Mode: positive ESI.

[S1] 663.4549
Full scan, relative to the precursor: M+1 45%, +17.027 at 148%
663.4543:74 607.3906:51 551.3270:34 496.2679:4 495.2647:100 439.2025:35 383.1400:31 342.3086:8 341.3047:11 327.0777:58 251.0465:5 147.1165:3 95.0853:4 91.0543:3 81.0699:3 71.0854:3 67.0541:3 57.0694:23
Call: Tentative: Tris(2,4-di-tert-butylphenyl)phosphate (C42H63O4P, [M+H]+), CC(C)(C)c1ccc(OP(=O)(Oc2ccc(C(C)(C)C)cc2C(C)(C)C)Oc2ccc(C(C)(C)C)cc2C(C)(C)C)c(C(C)(C)C)c1, or a close isomer. Compound class: Organic acids and derivatives / Organic phosphoric acids and derivatives. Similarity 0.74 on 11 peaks. Elutes at 653 s. CE 32.
Assigned peaks: 327.0777 C18H16O4P+; 383.1400 C22H24O4P+; 439.2025 C26H32O4P+; 495.2647 C30H40O4P+; 551.3270 C34H48O4P+; 607.3906 C38H56O4P+; 663.4543 C42H64O4P+ (precursor)

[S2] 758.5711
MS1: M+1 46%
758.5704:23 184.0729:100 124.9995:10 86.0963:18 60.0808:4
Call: [M+H]+ of PC 34:2, C42H80NO8P (rule-based lipid annotation). Only the total of carbons and double bonds is known. Elutes at 651 s. CE 32.
Assigned peaks: 60.0808 C3H10N+; 86.0963 C5H12N+; 124.9995 C2H6O4P+; 184.0729 C5H15NO4P+; 758.5704 C42H81NO8P+ (precursor)

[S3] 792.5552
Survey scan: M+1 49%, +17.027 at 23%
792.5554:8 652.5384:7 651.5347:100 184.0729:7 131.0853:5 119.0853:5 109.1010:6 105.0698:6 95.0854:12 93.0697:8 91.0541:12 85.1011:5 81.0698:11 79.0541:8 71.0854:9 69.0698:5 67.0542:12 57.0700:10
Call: Composition C45H79NO8P+; not identified further. Class: Glycerophospholipids. Estimated probability 0.98. Elutes at 652 s. CE 32.
Assigned peaks: 57.0700 C4H9+; 67.0542 C5H7+; 69.0698 C5H9+; 71.0854 C5H11+; 79.0541 C6H7+; 81.0698 C6H9+; 85.1011 C6H13+; 91.0541 C7H7+; 93.0697 C7H9+; 95.0854 C7H11+; 105.0698 C8H9+; 109.1010 C8H13+; 119.0853 C9H11+; 131.0853 C10H11+; 184.0729 C5H15NO4P+; 651.5347 C43H71O4+; 792.5554 C45H79NO8P+ (precursor)

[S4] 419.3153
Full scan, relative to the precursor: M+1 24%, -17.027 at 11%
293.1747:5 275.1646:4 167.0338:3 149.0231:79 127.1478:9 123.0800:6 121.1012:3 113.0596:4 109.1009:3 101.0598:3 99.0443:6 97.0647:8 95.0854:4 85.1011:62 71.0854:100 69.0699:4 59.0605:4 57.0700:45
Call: Putatively Diisononyl phthalate (C26H42O4, [M+H]+): CC(C)CCCCCCOC(=O)c1ccccc1C(=O)OCCCCCCC(C)C A positional isomer or stereoisomer could give the same spectrum. (Benzenoids / Benzene and substituted derivatives). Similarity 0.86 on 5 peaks. Elutes at 652 s. CE 32.
Assigned peaks: 57.0700 C4H9+; 71.0854 C5H11+; 85.1011 C6H13+; 149.0231 C8H5O3+; 293.1747 C17H25O4+

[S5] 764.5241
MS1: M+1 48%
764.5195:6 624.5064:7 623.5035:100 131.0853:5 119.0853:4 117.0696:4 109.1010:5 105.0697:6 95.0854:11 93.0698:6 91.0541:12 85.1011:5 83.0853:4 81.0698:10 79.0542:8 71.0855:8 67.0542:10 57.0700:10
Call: Lipid: PE 38:6 (C43H74NO8P, [M+H]+). Elutes at 652 s. CE 32.
Assigned peaks: 57.0700 C4H9+; 67.0542 C5H7+; 71.0855 C5H11+; 79.0542 C6H7+; 81.0698 C6H9+; 83.0853 C6H11+; 85.1011 C6H13+; 91.0541 C7H7+; 93.0698 C7H9+; 95.0854 C7H11+; 105.0697 C8H9+; 109.1010 C8H13+; 117.0696 C9H9+; 131.0853 C10H11+; 623.5035 C41H67O4+; 764.5195 C43H75NO8P+ (precursor)

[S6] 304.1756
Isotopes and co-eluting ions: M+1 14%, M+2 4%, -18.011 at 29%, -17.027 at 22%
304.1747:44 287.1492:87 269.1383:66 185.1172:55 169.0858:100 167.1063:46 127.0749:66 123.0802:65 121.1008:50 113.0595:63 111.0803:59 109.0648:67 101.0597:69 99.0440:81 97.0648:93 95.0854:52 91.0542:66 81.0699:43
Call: Composition C14H26NO6+; not identified further. Estimated probability 0.99. Elutes at 653 s. CE 32.
Assigned peaks: 81.0699 C6H9+; 91.0542 C7H7+; 95.0854 C7H11+; 97.0648 C6H9O+; 99.0440 C5H7O2+; 101.0597 C5H9O2+; 109.0648 C7H9O+; 111.0803 C7H11O+; 113.0595 C6H9O2+; 127.0749 C7H11O2+; 167.1063 C10H15O2+; 169.0858 C9H13O3+; 185.1172 C10H17O3+; 269.1383 C14H21O5+; 287.1492 C14H23O6+; 304.1747 C14H26NO6+ (precursor)

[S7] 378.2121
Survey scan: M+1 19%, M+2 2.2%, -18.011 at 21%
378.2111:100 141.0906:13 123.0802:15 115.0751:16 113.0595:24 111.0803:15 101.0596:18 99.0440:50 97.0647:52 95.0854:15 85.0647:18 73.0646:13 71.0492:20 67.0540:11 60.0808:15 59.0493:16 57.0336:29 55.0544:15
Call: Composition C17H32NO8+; not identified further. Estimated probability 0.91. Elutes at 652 s. CE 32.
Assigned peaks: 55.0544 C4H7+; 57.0336 C3H5O+; 59.0493 C3H7O+; 67.0540 C5H7+; 71.0492 C4H7O+; 73.0646 C4H9O+; 85.0647 C5H9O+; 95.0854 C7H11+; 97.0647 C6H9O+; 99.0440 C5H7O2+; 101.0596 C5H9O2+; 111.0803 C7H11O+; 113.0595 C6H9O2+; 115.0751 C6H11O2+; 141.0906 C8H13O2+; 378.2111 C17H32NO8+ (precursor)

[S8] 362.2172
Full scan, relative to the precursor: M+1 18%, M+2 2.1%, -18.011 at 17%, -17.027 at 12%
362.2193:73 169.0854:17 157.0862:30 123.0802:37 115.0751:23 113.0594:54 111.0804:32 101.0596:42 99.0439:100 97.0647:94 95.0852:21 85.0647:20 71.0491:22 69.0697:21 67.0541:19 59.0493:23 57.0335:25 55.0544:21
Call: Composition C17H32NO7+; not identified further. Estimated probability 0.98. Elutes at 652 s. CE 32.
Assigned peaks: 55.0544 C4H7+; 57.0335 C3H5O+; 59.0493 C3H7O+; 67.0541 C5H7+; 69.0697 C5H9+; 71.0491 C4H7O+; 85.0647 C5H9O+; 95.0852 C7H11+; 97.0647 C6H9O+; 99.0439 C5H7O2+; 101.0596 C5H9O2+; 111.0804 C7H11O+; 113.0594 C6H9O2+; 115.0751 C6H11O2+; 157.0862 C8H13O3+; 169.0854 C9H13O3+; 362.2193 C17H32NO7+ (precursor)

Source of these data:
Organism: Mus musculus
MS platform: Thermo Q Exactive HF hybrid Orbitrap
Material: liver
Medium: standard chow diet
Project: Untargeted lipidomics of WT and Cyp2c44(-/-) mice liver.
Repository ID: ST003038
